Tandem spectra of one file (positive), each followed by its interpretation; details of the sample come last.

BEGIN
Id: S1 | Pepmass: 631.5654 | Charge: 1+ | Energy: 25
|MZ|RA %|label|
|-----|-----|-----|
|79.055|2|C6H7+|
|81.070|14|C6H9+|
|83.086|13|C6H11+|
|85.102|2|C6H13+|
|93.070|3|C7H9+|
|95.086|17|C7H11+|
|97.101|12|C7H13+|
|107.086|3|C8H11+|
|109.101|11|C8H13+|
|111.117|6|C8H15+|
|121.101|8|C9H13+|
|123.117|5|C9H15+|
|135.117|9|C10H15+|
|137.132|2|C10H17+|
|149.132|5|C11H17+|
|151.148|2|C11H19+|
|163.148|2|C12H19+|
|247.241|2||
|265.250|6||
|275.273|2|C20H35+|
|293.283|7||
|631.564|100|precursor|
END
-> The ion is C41H75O4+. Class: Glycerolipids. Elutes at 1028 s.

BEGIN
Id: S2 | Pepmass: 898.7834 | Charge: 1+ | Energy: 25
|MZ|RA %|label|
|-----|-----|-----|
|81.070|13|C6H9+|
|83.086|5|C6H11+|
|93.070|3||
|95.086|14|C7H11+|
|97.101|4||
|107.086|3||
|109.101|8|C8H13+|
|121.101|7|C9H13+|
|123.117|6|C9H15+|
|135.117|5|C10H15+|
|149.132|3||
|163.148|3||
|245.226|3||
|263.236|8|C18H31O+|
|265.248|5||
|337.272|3||
|339.288|4||
|577.518|4|C37H69O4+|
|599.503|55|C39H67O4+|
|600.507|4||
|601.518|100|C39H69O4+|
|881.756|3||
END
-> Lipid: TG 54:5 (C57H100O6, [M+NH4]+). Sum composition; the individual chains are not resolved. Elutes at 1025 s.

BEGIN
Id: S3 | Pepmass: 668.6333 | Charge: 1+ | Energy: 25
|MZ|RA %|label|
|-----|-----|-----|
|81.070|3||
|95.086|4|C7H11+|
|109.101|4|C8H13+|
|121.101|4|C9H13+|
|123.117|4||
|133.101|4||
|135.117|10|C10H15+|
|147.116|12|C11H15+|
|149.132|6||
|161.132|14|C12H17+|
|175.148|8|C13H19+|
|189.164|3||
|203.179|4||
|215.179|3||
|219.209|4||
|233.226|4||
|243.212|6|C18H27+|
|247.242|4||
|287.273|4|C21H35+|
|301.228|7||
|369.351|100|C27H45+|
END
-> Level 3: CE 18:1 | C45H78O2 | [M+NH4]+. Elutes at 1026 s.

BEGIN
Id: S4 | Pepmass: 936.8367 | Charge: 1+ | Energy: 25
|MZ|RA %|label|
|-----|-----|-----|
|81.070|20|C6H9+|
|83.086|15|C6H11+|
|85.102|47|C6H13+|
|91.055|8|C7H7+|
|93.070|9|C7H9+|
|95.086|20|C7H11+|
|97.101|16|C7H13+|
|105.070|7|C8H9+|
|109.101|13|C8H13+|
|111.117|8|C8H15+|
|119.085|9|C9H11+|
|121.101|11|C9H13+|
|131.085|8|C10H11+|
|135.117|8|C10H15+|
|293.225|10||
|311.236|12||
|591.570|100|C39H75O3+|
|637.556|18|C43H73O3+|
|649.518|10||
|651.534|61|C43H71O4+|
|653.549|20|C43H73O4+|
|679.565|40|C45H75O4+|
END
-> Tentative composition C61H110NO5+. Elutes at 1025 s.

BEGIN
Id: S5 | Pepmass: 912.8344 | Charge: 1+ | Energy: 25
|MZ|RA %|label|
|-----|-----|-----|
|81.070|12|C6H9+|
|83.086|19|C6H11+|
|85.102|45|C6H13+|
|95.086|15|C7H11+|
|97.101|19|C7H13+|
|99.117|6|C7H15+|
|109.101|8|C8H13+|
|111.117|9|C8H15+|
|121.101|6|C9H13+|
|135.117|5|C10H15+|
|203.179|8|C15H23+|
|297.256|8||
|301.210|5||
|315.267|15||
|339.288|5||
|563.538|100|C37H71O3+|
|599.499|5||
|613.556|34|C41H73O3+|
|615.552|9||
|627.534|11|C41H71O4+|
|639.571|15|C43H75O3+|
|653.548|18||
END
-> Ion C59H110NO5+, likely [M+NH4]+ of C59H106O5; structure open. Class: Glycerolipids. Elutes at 1029 s.

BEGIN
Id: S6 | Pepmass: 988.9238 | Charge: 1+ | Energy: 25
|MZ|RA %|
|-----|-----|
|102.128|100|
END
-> The ion is C63H122NO6+. Class: Glycerolipids. Elutes at 1027 s.

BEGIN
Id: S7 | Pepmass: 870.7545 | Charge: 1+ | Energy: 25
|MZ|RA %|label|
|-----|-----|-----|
|81.070|25|C6H9+|
|83.086|9|C6H11+|
|93.070|9|C7H9+|
|95.086|27|C7H11+|
|97.101|8|C7H13+|
|107.086|10|C8H11+|
|109.101|17|C8H13+|
|121.101|15|C9H13+|
|123.117|12|C9H15+|
|135.117|13|C10H15+|
|149.132|11|C11H17+|
|163.148|10|C12H19+|
|203.179|8|C15H23+|
|263.236|11|C18H31O+|
|264.268|35|C18H34N+|
|571.470|12||
|573.486|100|C37H65O4+|
|575.502|44|C37H67O4+|
|597.484|30||
|599.502|41|C39H67O4+|
|601.518|12|C39H69O4+|
|614.632|12||
END
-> The ion is C55H100NO6+. Class: Glycerolipids. Elutes at 1029 s.

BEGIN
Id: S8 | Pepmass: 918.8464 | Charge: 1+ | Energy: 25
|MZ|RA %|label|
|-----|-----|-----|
|81.070|9|C6H9+|
|83.086|7|C6H11+|
|95.086|12|C7H11+|
|97.101|7|C7H13+|
|109.101|8|C8H13+|
|111.117|4|C8H15+|
|121.101|4|C9H13+|
|123.117|5|C9H15+|
|135.117|5|C10H15+|
|265.252|8|C18H33O+|
|577.517|6|C37H69O4+|
|591.534|15|C38H71O4+|
|603.534|46|C39H71O4+|
|605.549|10|C39H73O4+|
|617.550|9|C40H73O4+|
|619.565|100|C40H75O4+|
|621.579|5||
|631.566|10|C41H75O4+|
|645.582|12|C42H77O4+|
END
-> Level 3: TG 55:2 | C58H108O6 | [M+NH4]+. Elutes at 1033 s.

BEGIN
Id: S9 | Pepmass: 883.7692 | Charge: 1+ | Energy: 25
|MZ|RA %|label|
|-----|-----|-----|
|81.070|1|C6H9+|
|83.086|1|C6H11+|
|85.102|1|C6H13+|
|95.086|2|C7H11+|
|97.101|1|C7H13+|
|109.101|1|C8H13+|
|220.931|1||
|577.517|4|C35H70NaO4+|
|579.531|5|C35H72NaO4+|
|580.529|3||
|581.534|3||
|582.539|3||
|583.548|2|C40H71O2+|
|599.500|6|C37H68NaO4+|
|601.516|5|C37H70NaO4+|
|605.550|4||
|607.555|1||
|608.559|2||
|609.562|2||
|610.564|1||
|627.532|5|C39H72NaO4+|
|883.770|100|precursor|
END
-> Ion C55H104NaO6+, likely [M+Na]+ of C55H104O6; structure open. Class: Glycerolipids. Elutes at 1028 s.

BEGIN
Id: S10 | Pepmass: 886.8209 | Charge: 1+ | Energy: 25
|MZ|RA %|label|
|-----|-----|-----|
|81.070|12|C6H9+|
|83.086|15|C6H11+|
|85.102|34|C6H13+|
|95.086|13|C7H11+|
|97.101|15|C7H13+|
|99.117|5|C7H15+|
|109.101|8|C8H13+|
|111.117|9|C8H15+|
|113.133|3||
|121.101|5|C9H13+|
|123.117|6|C9H15+|
|127.148|4||
|135.117|4||
|563.538|27|C37H71O3+|
|587.540|11|C39H71O3+|
|589.556|100|C39H73O3+|
|599.503|26||
|601.518|14|C39H69O4+|
|613.556|20|C41H73O3+|
|627.533|5||
|628.537|6||
|629.540|7||
END
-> Tentative composition C57H108NO5+. Elutes at 1024 s.

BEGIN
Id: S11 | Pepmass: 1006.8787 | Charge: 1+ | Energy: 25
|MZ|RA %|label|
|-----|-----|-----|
|81.070|16|C6H9+|
|83.086|10|C6H11+|
|91.055|7|C7H7+|
|93.070|6|C7H9+|
|95.086|18|C7H11+|
|97.101|9|C7H13+|
|109.101|12|C8H13+|
|121.101|7|C9H13+|
|123.117|8|C9H15+|
|131.085|7|C10H11+|
|133.101|6|C10H13+|
|145.101|6|C11H13+|
|159.116|5|C12H15+|
|293.225|9||
|311.236|10||
|349.346|6|C24H45O+|
|623.503|18|C41H67O4+|
|649.518|6|C43H69O4+|
|651.534|6|C43H71O4+|
|659.597|10|C43H79O4+|
|661.612|100|C43H81O4+|
|733.611|17|C49H81O4+|
END
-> Tentative composition C65H116NO6+. Elutes at 1032 s.

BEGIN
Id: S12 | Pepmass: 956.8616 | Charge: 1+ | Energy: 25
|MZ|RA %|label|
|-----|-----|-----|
|81.070|16|C6H9+|
|83.086|8|C6H11+|
|93.070|4|C7H9+|
|95.086|20|C7H11+|
|97.101|8|C7H13+|
|107.086|4|C8H11+|
|109.101|11|C8H13+|
|121.101|7|C9H13+|
|123.117|9|C9H15+|
|135.117|5|C10H15+|
|137.132|4|C10H17+|
|263.236|9|C18H31O+|
|599.503|46|C39H67O4+|
|601.519|16|C39H69O4+|
|605.550|4|C39H73O4+|
|627.533|8||
|629.550|21|C41H73O4+|
|631.565|6|C41H75O4+|
|633.581|12|C41H77O4+|
|655.565|10|C43H75O4+|
|657.581|29|C43H77O4+|
|659.596|100|C43H79O4+|
END
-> triacylglycerol; TG 58:4; C61H110O6; [M+NH4]+. Elutes at 1033 s.

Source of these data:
Sample origin: Mus musculus
Acquired on: Thermo Q Exactive Plus Orbitrap
Material: liver
Method: positive mode, reversed phase C18
Treatment: 24 h fasting, no NAC
Genotype: wild type
Run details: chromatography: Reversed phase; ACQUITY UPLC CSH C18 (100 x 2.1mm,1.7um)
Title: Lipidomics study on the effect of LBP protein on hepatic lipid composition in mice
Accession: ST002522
